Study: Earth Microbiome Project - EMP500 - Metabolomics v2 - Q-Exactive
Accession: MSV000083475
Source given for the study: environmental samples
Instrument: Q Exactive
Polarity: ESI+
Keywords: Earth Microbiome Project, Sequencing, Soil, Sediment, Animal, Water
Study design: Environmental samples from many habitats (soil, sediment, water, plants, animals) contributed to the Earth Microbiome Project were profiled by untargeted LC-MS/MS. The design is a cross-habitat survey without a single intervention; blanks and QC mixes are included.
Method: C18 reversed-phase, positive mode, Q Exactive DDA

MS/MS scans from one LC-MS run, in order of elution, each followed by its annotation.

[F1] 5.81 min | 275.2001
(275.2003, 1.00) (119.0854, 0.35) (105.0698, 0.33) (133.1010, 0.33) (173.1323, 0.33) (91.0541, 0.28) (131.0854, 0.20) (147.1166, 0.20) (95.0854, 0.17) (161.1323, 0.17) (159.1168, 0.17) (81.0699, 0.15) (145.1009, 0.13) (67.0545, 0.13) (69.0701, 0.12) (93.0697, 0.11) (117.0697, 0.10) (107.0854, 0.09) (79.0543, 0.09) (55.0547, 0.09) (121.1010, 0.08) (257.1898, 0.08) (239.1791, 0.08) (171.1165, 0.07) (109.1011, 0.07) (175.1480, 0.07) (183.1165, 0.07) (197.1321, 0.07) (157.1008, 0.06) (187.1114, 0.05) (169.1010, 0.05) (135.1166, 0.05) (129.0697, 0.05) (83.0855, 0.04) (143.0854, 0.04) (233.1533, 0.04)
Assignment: The ion is C18H27O2+. Likely class: Fatty Acyls.
Annotated peaks: 275.2003: precursor; 257.1898: C18H25O+; 239.1791: C18H23+; 233.1533: C15H21O2+; 197.1321: C15H17+; 187.1114: C13H15O+; 175.1480: C13H19+; 173.1323: C13H17+; 171.1165: C13H15+; 161.1323: C12H17+; 159.1168: C12H15+; 157.1008: C12H13+; 147.1166: C11H15+; 145.1009: C11H13+; 143.0854: C11H11+; 135.1166: C10H15+; 133.1010: C10H13+; 131.0854: C10H11+; 129.0697: C10H9+; 121.1010: C9H13+; 119.0854: C9H11+; 117.0697: C9H9+; 109.1011: C8H13+; 107.0854: C8H11+; 105.0698: C8H9+; 95.0854: C7H11+; 93.0697: C7H9+; 91.0541: C7H7+; 83.0855: C6H11+; 81.0699: C6H9+; 79.0543: C6H7+; 69.0701: C5H9+; 67.0545: C5H7+; 55.0547: C4H7+

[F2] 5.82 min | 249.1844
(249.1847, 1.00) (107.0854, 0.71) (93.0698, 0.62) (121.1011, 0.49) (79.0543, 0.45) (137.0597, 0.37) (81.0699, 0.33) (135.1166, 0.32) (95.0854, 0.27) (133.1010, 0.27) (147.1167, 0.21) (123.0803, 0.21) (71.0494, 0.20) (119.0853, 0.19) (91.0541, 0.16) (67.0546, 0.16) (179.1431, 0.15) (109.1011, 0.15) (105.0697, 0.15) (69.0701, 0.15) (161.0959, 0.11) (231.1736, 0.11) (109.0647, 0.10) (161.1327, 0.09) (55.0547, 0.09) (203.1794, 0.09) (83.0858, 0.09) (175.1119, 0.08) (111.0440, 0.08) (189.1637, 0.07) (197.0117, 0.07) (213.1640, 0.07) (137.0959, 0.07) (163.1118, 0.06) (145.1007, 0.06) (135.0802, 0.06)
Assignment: The ion is C16H25O2+.
Annotated peaks: 249.1847: precursor; 231.1736: C16H23O+; 213.1640: C16H21+; 203.1794: C15H23+; 189.1637: C14H21+; 179.1431: C12H19O+; 175.1119: C12H15O+; 163.1118: C11H15O+; 161.1327: C12H17+; 161.0959: C11H13O+; 147.1167: C11H15+; 145.1007: C11H13+; 137.0959: C9H13O+; 137.0597: C8H9O2+; 135.1166: C10H15+; 135.0802: C9H11O+; 133.1010: C10H13+; 123.0803: C8H11O+; 121.1011: C9H13+; 119.0853: C9H11+; 111.0440: C6H7O2+; 109.1011: C8H13+; 109.0647: C7H9O+; 107.0854: C8H11+; 105.0697: C8H9+; 95.0854: C7H11+; 93.0698: C7H9+; 91.0541: C7H7+; 83.0858: C6H11+; 81.0699: C6H9+; 79.0543: C6H7+; 71.0494: C4H7O+; 69.0701: C5H9+; 67.0546: C5H7+; 55.0547: C4H7+

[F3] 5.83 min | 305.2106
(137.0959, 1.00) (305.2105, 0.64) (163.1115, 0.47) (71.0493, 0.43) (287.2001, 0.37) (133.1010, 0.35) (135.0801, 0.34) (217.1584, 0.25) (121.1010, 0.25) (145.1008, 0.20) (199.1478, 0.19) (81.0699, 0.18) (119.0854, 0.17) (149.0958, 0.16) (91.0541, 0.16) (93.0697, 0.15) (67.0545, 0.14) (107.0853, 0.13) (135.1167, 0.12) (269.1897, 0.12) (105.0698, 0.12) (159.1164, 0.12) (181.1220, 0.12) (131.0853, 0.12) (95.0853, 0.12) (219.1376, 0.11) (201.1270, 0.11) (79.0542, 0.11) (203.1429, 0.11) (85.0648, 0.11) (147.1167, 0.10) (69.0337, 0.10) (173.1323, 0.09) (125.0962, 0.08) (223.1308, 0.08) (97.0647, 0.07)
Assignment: The ion is C19H29O3+.
Annotated peaks: 305.2105: precursor; 287.2001: C19H27O2+; 269.1897: C19H25O+; 219.1376: C14H19O2+; 217.1584: C15H21O+; 203.1429: C14H19O+; 201.1270: C14H17O+; 199.1478: C15H19+; 181.1220: C11H17O2+; 173.1323: C13H17+; 163.1115: C11H15O+; 159.1164: C12H15+; 149.0958: C10H13O+; 147.1167: C11H15+; 145.1008: C11H13+; 137.0959: C9H13O+; 135.1167: C10H15+; 135.0801: C9H11O+; 133.1010: C10H13+; 131.0853: C10H11+; 125.0962: C8H13O+; 121.1010: C9H13+; 119.0854: C9H11+; 107.0853: C8H11+; 105.0698: C8H9+; 97.0647: C6H9O+; 95.0853: C7H11+; 93.0697: C7H9+; 91.0541: C7H7+; 85.0648: C5H9O+; 81.0699: C6H9+; 79.0542: C6H7+; 71.0493: C4H7O+; 69.0337: C4H5O+; 67.0545: C5H7+

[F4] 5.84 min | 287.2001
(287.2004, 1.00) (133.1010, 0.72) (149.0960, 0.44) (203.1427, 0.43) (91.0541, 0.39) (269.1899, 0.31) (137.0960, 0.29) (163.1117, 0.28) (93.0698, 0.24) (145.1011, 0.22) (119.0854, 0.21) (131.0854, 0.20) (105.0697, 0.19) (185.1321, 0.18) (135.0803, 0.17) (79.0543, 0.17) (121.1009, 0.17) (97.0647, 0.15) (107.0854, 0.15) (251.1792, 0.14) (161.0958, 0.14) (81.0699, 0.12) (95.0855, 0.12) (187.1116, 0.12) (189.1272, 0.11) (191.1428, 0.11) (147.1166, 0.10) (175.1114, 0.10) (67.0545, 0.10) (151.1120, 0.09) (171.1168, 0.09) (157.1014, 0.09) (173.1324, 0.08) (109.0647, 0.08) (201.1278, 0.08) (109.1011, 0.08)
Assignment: The ion is C19H27O2+. Possibly an in-source product of F3.
Annotated peaks: 287.2004: precursor; 269.1899: C19H25O+; 251.1792: C19H23+; 203.1427: C14H19O+; 201.1278: C14H17O+; 191.1428: C13H19O+; 189.1272: C13H17O+; 187.1116: C13H15O+; 185.1321: C14H17+; 175.1114: C12H15O+; 173.1324: C13H17+; 171.1168: C13H15+; 163.1117: C11H15O+; 161.0958: C11H13O+; 157.1014: C12H13+; 151.1120: C10H15O+; 149.0960: C10H13O+; 147.1166: C11H15+; 145.1011: C11H13+; 137.0960: C9H13O+; 135.0803: C9H11O+; 133.1010: C10H13+; 131.0854: C10H11+; 121.1009: C9H13+; 119.0854: C9H11+; 109.1011: C8H13+; 109.0647: C7H9O+; 107.0854: C8H11+; 105.0697: C8H9+; 97.0647: C6H9O+; 95.0855: C7H11+; 93.0698: C7H9+; 91.0541: C7H7+; 81.0699: C6H9+; 79.0543: C6H7+; 67.0545: C5H7+

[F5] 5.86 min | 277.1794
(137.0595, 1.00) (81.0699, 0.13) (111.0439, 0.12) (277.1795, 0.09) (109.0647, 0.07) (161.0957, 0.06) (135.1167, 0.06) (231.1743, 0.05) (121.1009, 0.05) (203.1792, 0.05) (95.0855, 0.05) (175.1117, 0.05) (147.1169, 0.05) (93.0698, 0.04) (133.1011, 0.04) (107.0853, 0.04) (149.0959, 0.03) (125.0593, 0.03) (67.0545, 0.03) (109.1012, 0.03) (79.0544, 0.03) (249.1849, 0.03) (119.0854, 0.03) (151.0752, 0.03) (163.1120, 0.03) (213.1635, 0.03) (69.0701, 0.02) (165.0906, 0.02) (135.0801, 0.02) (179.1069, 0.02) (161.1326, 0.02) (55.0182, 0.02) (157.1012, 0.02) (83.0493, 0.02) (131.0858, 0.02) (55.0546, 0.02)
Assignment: The ion is C17H25O3+.
Annotated peaks: 277.1795: precursor; 231.1743: C16H23O+; 203.1792: C15H23+; 175.1117: C12H15O+; 161.0957: C11H13O+; 147.1169: C11H15+; 137.0595: C8H9O2+; 135.1167: C10H15+; 121.1009: C9H13+; 111.0439: C6H7O2+; 109.0647: C7H9O+; 95.0855: C7H11+; 93.0698: C7H9+; 81.0699: C6H9+
